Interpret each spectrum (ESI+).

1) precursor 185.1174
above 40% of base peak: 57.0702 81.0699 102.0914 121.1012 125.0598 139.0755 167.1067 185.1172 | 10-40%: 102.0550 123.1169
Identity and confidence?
C10H17O3+; most likely C10H16O3 as [M+H]+. No structure assigned. RT 0.4 min.

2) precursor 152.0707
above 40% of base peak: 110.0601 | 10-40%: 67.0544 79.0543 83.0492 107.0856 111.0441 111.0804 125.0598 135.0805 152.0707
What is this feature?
Composition C8H10NO2+; not identified further. RT 0.5 min.

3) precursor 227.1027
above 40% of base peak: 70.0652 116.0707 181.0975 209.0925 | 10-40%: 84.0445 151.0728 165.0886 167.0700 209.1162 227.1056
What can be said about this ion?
C10H15N2O4+; most likely C10H14N2O4 as [M+H]+. No structure assigned. Class: Carboxylic acids and derivatives. RT 0.5 min.
Structure candidates for C10H14N2O4 [M+H]+, most likely first: PyroGlu-Pro, O=C1CCC(C(=O)N2CCCC2C(=O)O)N1 (0.10); Cyclo(Pro-Glu), O=C(O)CCC1NC(=O)C2CCCN2C1=O (0.04); other (0.86)

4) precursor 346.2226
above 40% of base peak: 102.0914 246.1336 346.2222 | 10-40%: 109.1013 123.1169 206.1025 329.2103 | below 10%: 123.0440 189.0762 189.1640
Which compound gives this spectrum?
Assigned ions: 246.1336 C11H20NO5+, 206.1025 C8H16NO5+, 109.1013 C8H13+, 102.0914 C5H12NO+. C17H32NO6+; most likely C17H31NO6 as [M+H]+. No structure assigned. RT 0.6 min.
Structure candidates for C17H31NO6 [M+H]+, most likely first: CC1(C)CC(O)CC(C)(C)N1CCOC(=O)CCC(=O)OCCO (in silico) (0.16); COC(=O)CC(OCCN1C(C)(C)CC(O)CC1(C)C)C(=O)OC (0.03); other (0.81)

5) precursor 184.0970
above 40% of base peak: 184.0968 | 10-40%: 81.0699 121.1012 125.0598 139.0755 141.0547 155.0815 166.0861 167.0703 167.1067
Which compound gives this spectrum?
Composition C9H14NO3+; not identified further. RT 0.6 min.

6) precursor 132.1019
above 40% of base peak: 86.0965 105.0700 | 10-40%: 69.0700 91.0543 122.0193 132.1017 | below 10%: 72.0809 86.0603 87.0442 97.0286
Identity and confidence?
C6H14NO2+; most likely C6H13NO2 as [M+H]+. No structure assigned. Class: Carboxylic acids and derivatives. RT 0.7 min.
Structure candidates for C6H13NO2 [M+H]+, most likely first: Leucine, CC(C)CC(N)C(=O)O (0.15); Isoleucine, CCC(C)C(N)C(=O)O (0.04); Norleucine, CCCCC(N)C(=O)O (0.04); other (0.77)

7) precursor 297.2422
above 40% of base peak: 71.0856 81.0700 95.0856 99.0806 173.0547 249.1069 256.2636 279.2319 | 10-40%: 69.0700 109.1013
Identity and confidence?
Composition C18H33O3+; not identified further. RT 0.7 min.

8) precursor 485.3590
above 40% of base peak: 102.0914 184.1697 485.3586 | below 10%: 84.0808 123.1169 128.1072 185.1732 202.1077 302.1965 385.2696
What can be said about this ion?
Assigned ions: 385.2696 C20H37N2O5+, 184.1697 C11H22NO+, 102.0914 C5H12NO+. C26H49N2O6+; most likely C26H48N2O6 as [M+H]+. No structure assigned. Class: Piperidines. RT 0.7 min.
Structure candidates for C26H48N2O6 [M+H]+, most likely first: CC1(C)CC(OC(=O)CCC(=O)OC2CC(C)(C)N(CCO)C(C)(C)C2)CC(C)(C)N1CCO (0.49); CCON1C(C)(C)CC(OC(=O)CCC(=O)OC2CC(C)(C)N(OCC)C(C)(C)C2)CC1(C)C (0.05); other (0.46)

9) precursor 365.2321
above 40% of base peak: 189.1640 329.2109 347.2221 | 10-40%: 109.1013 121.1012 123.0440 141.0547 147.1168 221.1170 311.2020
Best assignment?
Fragments: 347.2221 C21H31O4+, 329.2109 C21H29O3+, 189.1640 C14H21+, 123.0440 C7H7O2+. Composition C21H33O5+; not identified further. RT 0.7 min.

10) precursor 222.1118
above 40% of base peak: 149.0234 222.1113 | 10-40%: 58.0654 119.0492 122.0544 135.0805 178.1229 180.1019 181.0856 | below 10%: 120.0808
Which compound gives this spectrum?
Composition C12H16NO3+; not identified further. RT 0.8 min.

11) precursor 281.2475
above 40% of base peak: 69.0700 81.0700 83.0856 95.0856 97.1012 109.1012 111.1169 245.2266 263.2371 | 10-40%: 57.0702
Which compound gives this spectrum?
Composition C18H33O2+; not identified further. RT 0.9 min.

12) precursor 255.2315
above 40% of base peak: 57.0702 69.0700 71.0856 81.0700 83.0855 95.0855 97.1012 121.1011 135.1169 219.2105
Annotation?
Composition C16H31O2+; not identified further. Class: Fatty Acyls. RT 0.9 min.

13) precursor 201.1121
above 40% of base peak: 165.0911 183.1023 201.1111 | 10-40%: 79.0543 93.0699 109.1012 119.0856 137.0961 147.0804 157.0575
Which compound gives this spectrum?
Composition C10H17O4+; not identified further. RT 1.0 min.

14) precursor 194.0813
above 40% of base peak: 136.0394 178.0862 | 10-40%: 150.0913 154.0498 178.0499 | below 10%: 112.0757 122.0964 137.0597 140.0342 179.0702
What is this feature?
Composition C10H12NO3+; not identified further. RT 1.0 min.

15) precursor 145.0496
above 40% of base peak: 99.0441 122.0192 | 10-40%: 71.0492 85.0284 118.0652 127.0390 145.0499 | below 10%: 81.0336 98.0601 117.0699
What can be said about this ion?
Peaks explained: 127.0390 C6H7O3+, 99.0441 C5H7O2+. Composition C6H9O4+; not identified further. RT 1.0 min.

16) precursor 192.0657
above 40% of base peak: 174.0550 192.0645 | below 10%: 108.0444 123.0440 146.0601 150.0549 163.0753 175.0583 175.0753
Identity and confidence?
Composition C10H10NO3+; not identified further. RT 1.0 min.

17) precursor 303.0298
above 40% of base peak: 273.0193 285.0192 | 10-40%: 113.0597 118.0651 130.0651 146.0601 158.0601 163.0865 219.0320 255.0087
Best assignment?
Assigned ions: 285.0192 C12H11Cl2N2O2+, 273.0193 C11H11Cl2N2O2+. C12H13Cl2N2O3+; most likely C12H12Cl2N2O3 as [M+H]+. No structure assigned. RT 1.1 min.

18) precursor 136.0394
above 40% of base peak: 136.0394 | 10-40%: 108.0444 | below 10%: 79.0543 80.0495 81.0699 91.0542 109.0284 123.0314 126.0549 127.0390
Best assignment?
Composition C7H6NO2+; not identified further. RT 1.1 min.

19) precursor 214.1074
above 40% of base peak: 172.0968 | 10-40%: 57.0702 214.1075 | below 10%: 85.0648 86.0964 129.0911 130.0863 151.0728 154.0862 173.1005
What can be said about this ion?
Fragment formulas: 172.0968 C8H14NO3+, 86.0964 C5H12N+, 85.0648 C5H9O+, 57.0702 C4H9+. Composition C10H16NO4+; not identified further. RT 1.1 min.

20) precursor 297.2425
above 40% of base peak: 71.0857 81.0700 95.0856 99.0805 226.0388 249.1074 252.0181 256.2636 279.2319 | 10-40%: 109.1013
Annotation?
Composition C18H33O3+; not identified further. RT 1.2 min.

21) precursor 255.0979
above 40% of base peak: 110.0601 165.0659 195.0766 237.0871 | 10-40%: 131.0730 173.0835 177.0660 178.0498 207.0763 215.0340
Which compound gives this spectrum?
Assigned ions: 195.0766 C9H11N2O3+, 165.0659 C8H9N2O2+. Composition C11H15N2O5+; not identified further. Class: Benzene and substituted derivatives. RT 1.2 min.

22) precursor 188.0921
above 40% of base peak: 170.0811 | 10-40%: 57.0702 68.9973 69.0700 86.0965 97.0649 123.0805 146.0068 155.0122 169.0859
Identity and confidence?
Composition C8H14NO4+; not identified further. RT 1.2 min.

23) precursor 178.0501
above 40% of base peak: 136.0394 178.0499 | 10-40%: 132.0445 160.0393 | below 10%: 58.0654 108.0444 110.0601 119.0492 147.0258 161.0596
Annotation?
Composition C9H8NO3+; not identified further. RT 1.3 min.

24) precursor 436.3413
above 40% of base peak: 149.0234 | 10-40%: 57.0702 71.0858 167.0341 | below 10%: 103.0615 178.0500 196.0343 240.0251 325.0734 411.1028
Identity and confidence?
C26H46NO4+; most likely C26H42O4 as [M+NH4]+. No structure assigned. Class: Benzene and substituted derivatives. RT 1.3 min.

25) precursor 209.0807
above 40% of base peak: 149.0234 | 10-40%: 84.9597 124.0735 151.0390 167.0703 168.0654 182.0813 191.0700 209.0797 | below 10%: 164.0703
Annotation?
Composition C11H13O4+; not identified further. RT 1.4 min.

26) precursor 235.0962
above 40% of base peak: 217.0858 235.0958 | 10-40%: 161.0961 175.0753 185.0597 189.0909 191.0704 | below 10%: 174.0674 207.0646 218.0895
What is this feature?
C13H15O4+; most likely C13H14O4 as [M+H]+. No structure assigned. RT 1.5 min.

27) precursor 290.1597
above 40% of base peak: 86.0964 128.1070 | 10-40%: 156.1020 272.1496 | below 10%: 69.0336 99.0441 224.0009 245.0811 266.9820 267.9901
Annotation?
C13H24NO6+; most likely C13H23NO6 as [M+H]+. No structure assigned. RT 1.5 min.

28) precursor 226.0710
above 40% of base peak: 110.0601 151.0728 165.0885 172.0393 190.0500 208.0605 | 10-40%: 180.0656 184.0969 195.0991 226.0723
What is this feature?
C10H12NO5+; most likely C10H11NO5 as [M+H]+. No structure assigned. RT 1.6 min.
Structure candidates for C10H11NO5 [M+H]+, most likely first: O=C(O)CC(O)C(=O)Nc1ccccc1O (in silico) (0.07); O=C(CC(O)C(=O)O)Nc1ccccc1O (in silico) (0.03); other (0.90)

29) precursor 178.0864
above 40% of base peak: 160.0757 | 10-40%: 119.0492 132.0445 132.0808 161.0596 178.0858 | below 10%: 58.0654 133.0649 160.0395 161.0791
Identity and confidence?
Fragment formulas: 160.0757 C10H10NO+, 132.0808 C9H10N+, 119.0492 C8H7O+. Composition C10H12NO2+; not identified further. RT 1.6 min.
Structure candidates for C10H11NO2 [M+H]+, most likely first: 5-Hydroxytryptophol, OCCc1c[nH]c2ccc(O)cc12 (0.11); 2-(1H-indol-3-yl)ethane-1,1-diol, OC(O)Cc1c[nH]c2ccccc12 (0.04); other (0.85)

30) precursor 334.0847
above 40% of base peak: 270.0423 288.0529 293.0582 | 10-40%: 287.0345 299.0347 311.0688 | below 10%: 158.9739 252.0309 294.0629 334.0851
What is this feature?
No annotation. RT 1.7 min.

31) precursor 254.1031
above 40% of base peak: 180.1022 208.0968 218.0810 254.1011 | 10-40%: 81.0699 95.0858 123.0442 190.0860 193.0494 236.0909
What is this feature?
Composition C12H16NO5+; not identified further. RT 1.7 min.
Structure candidates for C12H15NO5 [M+H]+, most likely first: O=Cc1ccc2n1CC1(CC(O)C(O)CO1)OC2 (0.12); other (0.88)

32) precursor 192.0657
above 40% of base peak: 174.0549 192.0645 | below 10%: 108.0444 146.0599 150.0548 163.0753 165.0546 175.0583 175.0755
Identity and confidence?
Assigned ions: 174.0549 C10H8NO2+, 165.0546 C9H9O3+, 150.0548 C8H8NO2+, 108.0444 C6H6NO+. Composition C10H10NO3+; not identified further. RT 1.7 min.

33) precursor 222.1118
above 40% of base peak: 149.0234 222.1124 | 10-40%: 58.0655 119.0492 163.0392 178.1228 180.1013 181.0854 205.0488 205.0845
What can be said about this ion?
Composition C12H16NO3+; not identified further. RT 1.8 min.

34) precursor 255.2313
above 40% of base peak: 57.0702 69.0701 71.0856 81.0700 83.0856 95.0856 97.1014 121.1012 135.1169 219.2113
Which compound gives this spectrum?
Peaks explained: 81.0700 C6H9+, 57.0702 C4H9+. Composition C16H31O2+; not identified further. Class: Fatty Acyls. RT 1.8 min.

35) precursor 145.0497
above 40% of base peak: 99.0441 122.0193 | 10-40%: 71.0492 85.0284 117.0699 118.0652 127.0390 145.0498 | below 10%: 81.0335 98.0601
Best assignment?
Main product ions: 127.0390 C6H7O3+, 99.0441 C5H7O2+. Composition C6H9O4+; not identified further. RT 1.9 min.

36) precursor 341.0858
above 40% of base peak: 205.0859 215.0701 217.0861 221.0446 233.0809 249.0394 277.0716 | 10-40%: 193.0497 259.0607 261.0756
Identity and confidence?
Main product ions: 249.0394 C12H9O6+, 233.0809 C13H13O4+, 221.0446 C11H9O5+, 217.0861 C13H13O3+, 215.0701 C13H11O3+, 205.0859 C12H13O3+. C15H17O9+; most likely C15H16O9 as [M+H]+. No structure assigned. RT 1.9 min.

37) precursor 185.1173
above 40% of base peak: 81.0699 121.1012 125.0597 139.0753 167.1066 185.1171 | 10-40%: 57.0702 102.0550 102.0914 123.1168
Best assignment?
C10H17O3+; most likely C10H16O3 as [M+H]+. No structure assigned. RT 1.9 min.

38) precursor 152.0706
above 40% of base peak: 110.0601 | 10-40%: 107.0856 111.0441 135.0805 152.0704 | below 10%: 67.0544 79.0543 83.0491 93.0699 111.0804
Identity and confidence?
Fragment formulas: 111.0441 C6H7O2+, 110.0601 C6H8NO+, 79.0543 C6H7+, 67.0544 C5H7+. Composition C8H10NO2+; not identified further. RT 1.9 min.

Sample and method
Organism or sample type: Alternaria
Instrument: Q Exactive
Method: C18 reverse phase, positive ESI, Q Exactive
Time: 3 weeks
Material: fungal culture extract
Extract: ethyl acetate
Title: Chemical and Genetic Fungal Diversity
